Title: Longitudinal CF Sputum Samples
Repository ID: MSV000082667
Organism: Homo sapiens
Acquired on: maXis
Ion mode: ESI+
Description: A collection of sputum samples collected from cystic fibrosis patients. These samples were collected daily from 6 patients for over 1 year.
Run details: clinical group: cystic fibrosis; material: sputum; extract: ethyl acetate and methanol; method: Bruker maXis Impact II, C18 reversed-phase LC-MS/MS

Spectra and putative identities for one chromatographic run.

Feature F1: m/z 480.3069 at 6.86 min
86.0945 (5.8)  95.0835 (3.8)  97.0984 (4.1)  98.9815 (4.1)  104.1050 (38.7)  109.0993 (5.2)[C8H13+]  121.0988 (3.4)  124.9974 (17.7)  135.1143 (4.3)  155.0097 (4.2)[C3H8O5P+]  173.0205 (2.2)  184.0716 (49.7)  247.2393 (2.8)  265.2507 (3.7)  308.2926 (23.4)[C20H38NO+]  309.2961 (5.6)  339.2875 (100.0)[C21H39O3+]  340.2917 (20.9)
-> Composition C23H47NO7P+; not identified further. Class: Glycerophospholipids.

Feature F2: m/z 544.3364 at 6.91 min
83.0837 (1.4)  104.1046 (26.3)  105.1069 (2.5)  146.9808 (17.2)[C2H5NaO4P+]  184.0706 (6.8)  266.1046 (1.8)  334.9580 (1.6)  339.2857 (22.0)  340.3009 (3.4)  457.1911 (1.7)  477.2360 (1.4)  485.2626 (100.0)[C23H43NaO7P+ loss of C3H9N]  485.3236 (2.6)  486.2638 (18.4)  487.2738 (6.8)[C23H45NaO7P+ loss of C3H7N]  504.3375 (1.4)  541.3267 (1.3)  544.3336 (7.9)[C26H52NNaO7P+ (precursor)]
-> Composition C26H52NNaO7P+; not identified further. Class: Glycerophospholipids.

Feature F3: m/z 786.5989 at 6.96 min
95.0826 (2.0)  124.9980 (1.9)  138.0543 (1.8)  184.0720 (100.0)  185.0732 (6.4)  186.0767 (2.6)  265.2496 (3.4)  267.2682 (3.3)  339.2860 (9.2)[C21H39O3+]  341.3022 (2.0)  352.2816 (4.2)[C21H38NO3+]  354.2968 (2.3)  603.5328 (15.6)  604.5342 (4.3)  605.5510 (51.9)[C42H71NO+•]  606.5504 (8.6)[C35H77NO4P+]  784.5862 (1.9)  786.6036 (6.1)
-> Level 3: PC 36:2 | C44H84NO8P | [M+H]+.

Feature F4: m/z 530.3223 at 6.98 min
79.0550 (6.4)  107.0836 (6.4)  135.1122 (8.4)  173.0167 (8.9)  176.9855 (7.9)  195.0026 (34.7)[C5H8O6P+]  339.2875 (100.0)[C21H39O3+]  340.2901 (21.9)  341.2910 (10.3)  355.3051 (6.3)  358.3000 (8.4)  389.2986 (32.7)  390.3185 (12.7)  441.2368 (14.8)[C23H38O6P+ loss of C4H11NO]  459.2538 (7.6)  468.6958 (6.4)  471.2778 (20.5)  472.2928 (8.1)
-> LPE 22:4, C27H48NO7P, [M+H]+; lysophosphatidylethanolamine by its class-specific fragments.

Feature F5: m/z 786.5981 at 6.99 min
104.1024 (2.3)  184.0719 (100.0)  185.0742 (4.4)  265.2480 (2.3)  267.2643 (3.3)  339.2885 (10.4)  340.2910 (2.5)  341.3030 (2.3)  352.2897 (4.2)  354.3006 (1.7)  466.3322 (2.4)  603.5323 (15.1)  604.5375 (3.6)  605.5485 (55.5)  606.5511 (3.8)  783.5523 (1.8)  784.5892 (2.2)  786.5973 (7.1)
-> PC 36:2, C44H84NO8P, [M+H]+; phosphatidylcholine by its class-specific fragments. Sum composition; the individual chains are not resolved.

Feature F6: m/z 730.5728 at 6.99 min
109.0992 (7.5)[C8H13+]  121.1006 (9.5)[C9H13+]  129.0559 (5.5)  146.9812 (5.4)  164.1489 (5.1)  184.0706 (83.7)  205.0009 (6.2)  265.2551 (10.7)  275.2178 (6.3)[C15H31O4+]  306.2960 (5.8)  339.2881 (100.0)[C21H39O3+]  340.2986 (17.1)[C24H38N+]  363.2825 (5.1)  367.3223 (7.8)  390.2721 (6.8)[C20H41NO4P+]  392.2941 (14.3)  589.5473 (13.0)[C39H73O3+]  597.2971 (5.0)
-> Composition C41H81NO7P+; not identified further. Class: Glycerophospholipids.

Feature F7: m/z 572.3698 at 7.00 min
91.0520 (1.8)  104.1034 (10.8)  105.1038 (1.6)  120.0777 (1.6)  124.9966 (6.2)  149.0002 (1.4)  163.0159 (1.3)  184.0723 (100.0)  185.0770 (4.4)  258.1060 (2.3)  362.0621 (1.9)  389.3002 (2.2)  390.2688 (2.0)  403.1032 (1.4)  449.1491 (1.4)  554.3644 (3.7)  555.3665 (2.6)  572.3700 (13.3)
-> Likely formula C30H54NO7P ([M+H]+, ion C30H55NO7P+). Class: Glycerophospholipids.

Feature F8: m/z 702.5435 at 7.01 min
86.0972 (5.2)  97.0939 (5.0)  121.1003 (5.7)[C9H13+]  163.1447 (6.8)  184.0719 (95.3)  185.0797 (5.5)[C9H13O4+]  266.2534 (6.9)  266.2798 (10.0)  267.2856 (7.1)  279.2642 (11.2)[C19H35O+]  280.2670 (7.8)  339.2873 (100.0)[C21H39O3+]  340.2888 (39.7)  341.2914 (6.1)  364.2602 (15.2)  365.2661 (12.7)[C22H37O4+]  475.2154 (6.0)  561.5157 (8.4)
-> Composition C39H77NO7P+; not identified further. Class: Glycerophospholipids.

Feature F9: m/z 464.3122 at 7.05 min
84.0780 (1.7)  95.0830 (2.5)  97.0986 (1.0)  98.9824 (4.3)  107.0823 (1.1)  109.0985 (1.2)  155.0087 (5.7)[C3H8O5P+]  292.2983 (100.0)[C20H38N+]  293.3020 (19.9)  294.3067 (2.5)  310.3089 (27.9)[C20H40NO+]  311.3134 (5.1)  390.2739 (4.7)[C20H41NO4P+ loss of C3H6O2]  391.2763 (1.4)  446.2991 (2.6)[C23H45NO5P+ loss of H2O]  464.3118 (3.3)[C23H47NO6P+ (precursor)]
-> LPE O-18:2, C23H46NO6P, [M+H]+ (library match). (ether lysophosphatidylethanolamine)

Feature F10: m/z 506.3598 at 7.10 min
104.1062 (100.0)[C5H14NO+]  107.0835 (5.0)  121.1029 (3.8)  123.1157 (3.1)  124.9987 (62.0)[C2H6O4P+]  136.9957 (3.1)  143.0103 (3.1)  181.0230 (19.9)  184.0716 (84.5)  185.0733 (4.9)  216.0634 (3.3)  224.1056 (4.2)  240.1021 (21.8)  352.3594 (3.8)  365.2991 (6.2)  367.3150 (4.8)  465.2256 (3.9)  506.3619 (55.4)[C26H53NO6P+ (precursor)]
-> C26H52NO6P, [M+H]+: LPC O-18:2 or an isomer (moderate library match). (ether lysophosphatidylcholine)

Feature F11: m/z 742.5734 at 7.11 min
124.9962 (5.3)  137.0552 (1.5)  149.1332 (1.3)  184.0713 (100.0)  185.0768 (4.7)  308.2937 (2.0)  335.1510 (1.3)  365.1291 (1.7)  367.1399 (1.4)  550.4768 (1.3)  601.5220 (1.9)  602.5219 (2.8)  603.5366 (11.2)  604.5385 (7.8)[C35H75NO4P+]  605.5495 (18.2)  647.3021 (1.3)  683.4780 (1.4)  742.5747 (2.4)[C42H81NO7P+ (precursor)]
-> ether phosphatidylcholine; PC O-34:3; C42H80NO7P; [M+H]+.

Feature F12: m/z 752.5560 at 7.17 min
161.0936 (7.0)  184.0719 (22.4)  203.1775 (17.3)[C15H23+]  294.3177 (8.8)  305.2861 (7.0)  307.2952 (7.6)[C21H39O+]  339.2924 (10.1)  361.2718 (100.0)[C23H37O3+]  362.2748 (25.5)  363.2858 (15.1)[C23H39O3+]  364.2592 (9.0)  365.1266 (8.1)  387.2836 (17.9)  390.2737 (23.9)  577.5250 (9.4)[C34H74O4P+]  609.5190 (11.5)  611.5303 (11.2)  613.5509 (6.8)[C41H73O3+]
-> Composition C43H79NO7P+; not identified further. Class: Glycerophospholipids.
